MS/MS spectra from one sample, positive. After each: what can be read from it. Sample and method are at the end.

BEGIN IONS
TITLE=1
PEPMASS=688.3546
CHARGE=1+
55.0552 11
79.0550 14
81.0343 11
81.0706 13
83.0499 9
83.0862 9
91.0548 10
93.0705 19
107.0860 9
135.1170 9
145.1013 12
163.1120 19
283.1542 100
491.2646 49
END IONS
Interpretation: C33H54NO14+; most likely C33H50O14 as [M+NH4]+. No structure assigned. (p = 0.94). Collision energy 27.5.
Assigned peaks: 55.0552 C4H7+; 79.0550 C6H7+; 81.0343 C5H5O+; 81.0706 C6H9+; 83.0499 C5H7O+; 83.0862 C6H11+; 91.0548 C7H7+; 93.0705 C7H9+; 107.0860 C8H11+; 135.1170 C10H15+; 145.1013 C11H13+; 163.1120 C11H15O+; 283.1542 C15H23O5+; 491.2646 C27H39O8+ loss of C6H15NO6

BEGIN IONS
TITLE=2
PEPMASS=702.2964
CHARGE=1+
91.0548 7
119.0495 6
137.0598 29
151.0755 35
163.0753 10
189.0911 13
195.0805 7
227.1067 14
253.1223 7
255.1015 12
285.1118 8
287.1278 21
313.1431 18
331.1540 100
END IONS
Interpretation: C32H48NO16+; most likely C32H44O16 as [M+NH4]+. No structure assigned. (p = 0.94). Collision energy 27.5.
Assigned peaks: 91.0548 C7H7+; 119.0495 C8H7O+; 137.0598 C8H9O2+; 151.0755 C9H11O2+; 163.0753 C10H11O2+; 189.0911 C12H13O2+; 195.0805 C14H11O+; 227.1067 C15H15O2+; 253.1223 C17H17O2+; 255.1015 C16H15O3+; 287.1278 C17H19O4+; 331.1540 C19H23O5+

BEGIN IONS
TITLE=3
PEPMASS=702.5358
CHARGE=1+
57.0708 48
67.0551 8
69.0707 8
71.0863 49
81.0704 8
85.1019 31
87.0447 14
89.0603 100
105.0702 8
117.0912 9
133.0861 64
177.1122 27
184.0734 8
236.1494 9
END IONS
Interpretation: C35H76NO12+; most likely C35H72O12 as [M+NH4]+. No structure assigned. Class: Organooxygen compounds. (p = 0.93). Collision energy 27.5.
Assigned peaks: 57.0708 C4H9+; 67.0551 C5H7+; 69.0707 C5H9+; 71.0863 C5H11+; 81.0704 C6H9+; 85.1019 C6H13+; 87.0447 C4H7O2+; 89.0603 C4H9O2+; 105.0702 C8H9+; 117.0912 C6H13O2+; 133.0861 C6H13O3+; 177.1122 C8H17O4+; 236.1494 C10H22NO5+
Candidates for C35H72O12 [M+NH4]+, with the chance of each: 0.30 CCCCCCCCCCCCCOCCOCCOCCOCCOCCOCCOCCOCCOCCOCCOCCO; 0.08 CC(C)CCCCCCCCCCOCCOCCOCCOCCOCCOCCOCCOCCOCCOCCOCCO; 0.62 not listed

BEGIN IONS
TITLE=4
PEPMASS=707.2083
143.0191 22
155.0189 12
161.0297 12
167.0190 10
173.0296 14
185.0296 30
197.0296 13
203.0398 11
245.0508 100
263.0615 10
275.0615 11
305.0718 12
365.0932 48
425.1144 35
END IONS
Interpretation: No confident match or formula. Collision energy 27.5.

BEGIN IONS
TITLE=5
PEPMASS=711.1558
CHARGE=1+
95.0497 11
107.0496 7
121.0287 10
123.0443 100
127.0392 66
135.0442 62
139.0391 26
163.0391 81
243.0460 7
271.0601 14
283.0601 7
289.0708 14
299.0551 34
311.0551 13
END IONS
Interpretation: Ion formula probably C34H31O17+. (p = 0.59). Collision energy 27.5.
Assigned peaks: 95.0497 C6H7O+; 107.0496 C7H7O+; 121.0287 C7H5O2+; 123.0443 C7H7O2+; 127.0392 C6H7O3+; 135.0442 C8H7O2+; 139.0391 C7H7O3+; 163.0391 C9H7O3+; 271.0601 C15H11O5+; 283.0601 C16H11O5+; 289.0708 C15H13O6+; 299.0551 C16H11O6+; 311.0551 C17H11O6+

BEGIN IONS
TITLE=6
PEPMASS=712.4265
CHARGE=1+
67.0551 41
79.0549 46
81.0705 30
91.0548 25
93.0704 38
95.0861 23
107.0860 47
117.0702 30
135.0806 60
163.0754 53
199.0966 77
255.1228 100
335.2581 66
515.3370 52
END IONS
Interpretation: C37H62NO12+; most likely C37H58O12 as [M+NH4]+. No structure assigned. (p = 0.94). Collision energy 27.5.
Assigned peaks: 67.0551 C5H7+; 79.0549 C6H7+; 81.0705 C6H9+; 91.0548 C7H7+; 93.0704 C7H9+; 95.0861 C7H11+; 107.0860 C8H11+; 117.0702 C9H9+; 135.0806 C9H11O+; 163.0754 C10H11O2+; 199.0966 C10H15O4+; 255.1228 C13H19O5+; 335.2581 C21H35O3+; 515.3370 C31H47O6+ loss of C6H15NO6

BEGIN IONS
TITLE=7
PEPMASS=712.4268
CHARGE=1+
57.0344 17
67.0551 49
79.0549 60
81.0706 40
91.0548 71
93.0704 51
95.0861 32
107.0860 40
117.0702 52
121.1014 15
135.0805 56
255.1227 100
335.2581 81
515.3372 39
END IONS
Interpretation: C37H62NO12+; most likely C37H58O12 as [M+NH4]+. No structure assigned. (p = 0.94). Collision energy 27.5.
Assigned peaks: 57.0344 C3H5O+; 67.0551 C5H7+; 79.0549 C6H7+; 81.0706 C6H9+; 91.0548 C7H7+; 93.0704 C7H9+; 95.0861 C7H11+; 107.0860 C8H11+; 117.0702 C9H9+; 121.1014 C9H13+; 135.0805 C9H11O+; 255.1227 C13H19O5+; 335.2581 C21H35O3+; 515.3372 C31H47O6+ loss of C6H15NO6

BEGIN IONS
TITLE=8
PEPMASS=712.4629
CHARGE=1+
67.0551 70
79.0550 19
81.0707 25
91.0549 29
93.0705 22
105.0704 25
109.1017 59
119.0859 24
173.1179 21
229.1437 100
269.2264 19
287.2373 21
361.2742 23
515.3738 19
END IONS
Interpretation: The ion is C38H66NO11+. (p = 0.90). Collision energy 27.5.
Assigned peaks: 67.0551 C5H7+; 79.0550 C6H7+; 81.0707 C6H9+; 91.0549 C7H7+; 93.0705 C7H9+; 105.0704 C8H9+; 109.1017 C8H13+; 119.0859 C9H11+; 173.1179 C9H17O3+; 229.1437 C12H21O4+; 269.2264 C20H29+; 287.2373 C20H31O+; 361.2742 C23H37O3+; 515.3738 C32H51O5+ loss of C6H15NO6

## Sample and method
Species named by the depositors: Adiantum capillus-veneris
Instrument: Q Exactive
Dataset: Reference metabolome of Adiantum capillus-veneris, several tissues, redundant spectra removed
